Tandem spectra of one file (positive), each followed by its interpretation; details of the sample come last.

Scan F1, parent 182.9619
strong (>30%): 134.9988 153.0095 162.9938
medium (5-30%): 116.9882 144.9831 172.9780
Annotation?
Unassigned. Retention 0.2 min.

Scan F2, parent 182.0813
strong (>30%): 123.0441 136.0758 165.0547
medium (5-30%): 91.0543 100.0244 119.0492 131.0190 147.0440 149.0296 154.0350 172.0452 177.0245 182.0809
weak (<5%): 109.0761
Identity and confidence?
Fragments: 165.0547 C9H9O3+, 136.0758 C8H10NO+, 123.0441 C7H7O2+. Formula C9H11NO3, ion [M+H]+. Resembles Tyrosine (NC(Cc1ccc(O)cc1)C(=O)O) but not peak for peak; possibly an isomer. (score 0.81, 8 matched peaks). Retention 0.4 min.

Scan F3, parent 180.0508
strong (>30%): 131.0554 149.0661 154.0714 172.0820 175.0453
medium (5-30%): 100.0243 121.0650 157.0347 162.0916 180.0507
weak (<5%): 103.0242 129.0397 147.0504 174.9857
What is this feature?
Not annotated. Retention 0.4 min.

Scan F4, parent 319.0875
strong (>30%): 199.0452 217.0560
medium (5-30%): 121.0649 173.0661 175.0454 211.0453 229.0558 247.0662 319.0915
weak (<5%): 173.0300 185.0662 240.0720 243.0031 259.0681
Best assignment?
No confident match or formula. Retention 0.4 min.

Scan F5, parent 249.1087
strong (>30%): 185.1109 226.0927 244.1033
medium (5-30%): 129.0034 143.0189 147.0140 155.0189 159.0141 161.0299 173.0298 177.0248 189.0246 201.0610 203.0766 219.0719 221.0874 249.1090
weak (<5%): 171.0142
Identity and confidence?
Unassigned. Retention 0.5 min.

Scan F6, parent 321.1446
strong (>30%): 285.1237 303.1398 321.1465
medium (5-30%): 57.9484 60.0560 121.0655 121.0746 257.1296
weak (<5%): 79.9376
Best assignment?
Unassigned. Retention 0.7 min.

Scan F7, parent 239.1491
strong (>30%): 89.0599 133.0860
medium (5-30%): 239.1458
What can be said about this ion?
Fragments: 133.0860 C6H13O3+, 89.0599 C4H9O2+. Ion formula C10H23O6+; adduct and structure open. Likely class: Organooxygen compounds. May be an in-source fragment. Retention 0.9 min.

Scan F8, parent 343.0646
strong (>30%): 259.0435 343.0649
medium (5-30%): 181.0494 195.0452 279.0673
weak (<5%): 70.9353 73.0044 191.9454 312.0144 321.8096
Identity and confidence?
No confident match or formula. Retention 1.0 min.

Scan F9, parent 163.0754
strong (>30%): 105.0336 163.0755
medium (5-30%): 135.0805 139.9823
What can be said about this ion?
Main product ions: 135.0805 C9H11O+, 105.0336 C7H5O+. Ion formula C10H11O2+; adduct and structure open. Retention 1.0 min.

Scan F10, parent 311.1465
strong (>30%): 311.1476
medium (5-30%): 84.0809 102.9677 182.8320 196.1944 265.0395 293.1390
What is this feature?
Unknown. Retention 1.0 min.

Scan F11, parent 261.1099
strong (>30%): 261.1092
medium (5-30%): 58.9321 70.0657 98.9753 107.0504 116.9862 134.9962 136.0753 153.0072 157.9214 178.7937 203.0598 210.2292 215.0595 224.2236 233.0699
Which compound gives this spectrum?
No annotation. Retention 1.0 min.

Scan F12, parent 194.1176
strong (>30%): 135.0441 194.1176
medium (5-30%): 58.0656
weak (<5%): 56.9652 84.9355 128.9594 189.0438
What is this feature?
Fragment formulas: 135.0441 C8H7O2+, 58.0656 C3H8N+. Ion C11H16NO2+, likely [M+H]+ of C11H15NO2; structure open. Retention 1.2 min.
Possible structures for C11H15NO2 [M+H]+ (probability): pentyl pyridine-4-carboxylate, CCCCCOC(=O)c1ccncc1, p=22%; something else, p=78%

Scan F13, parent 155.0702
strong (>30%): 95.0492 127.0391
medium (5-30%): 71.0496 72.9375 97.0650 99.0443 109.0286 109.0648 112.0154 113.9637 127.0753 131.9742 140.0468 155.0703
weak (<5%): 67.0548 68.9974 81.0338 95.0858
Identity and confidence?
Fragment formulas: 127.0753 C7H11O2+, 127.0391 C6H7O3+, 109.0286 C6H5O2+, 99.0443 C5H7O2+, 97.0650 C6H9O+, 95.0492 C6H7O+. Ion formula C8H11O3+; adduct and structure open. Retention 1.4 min.

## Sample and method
Organism or sample type: Homo sapiens
Instrument: Q Exactive
Clinical group: Staphylococcus aureus device infection
Treatment: bacteriophage therapy with antibiotics
Extract: ethanol-water (9:1)
Material: feces swab
Method: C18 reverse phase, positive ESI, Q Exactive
Time: day 3
Data set: Bacteriophage
Repository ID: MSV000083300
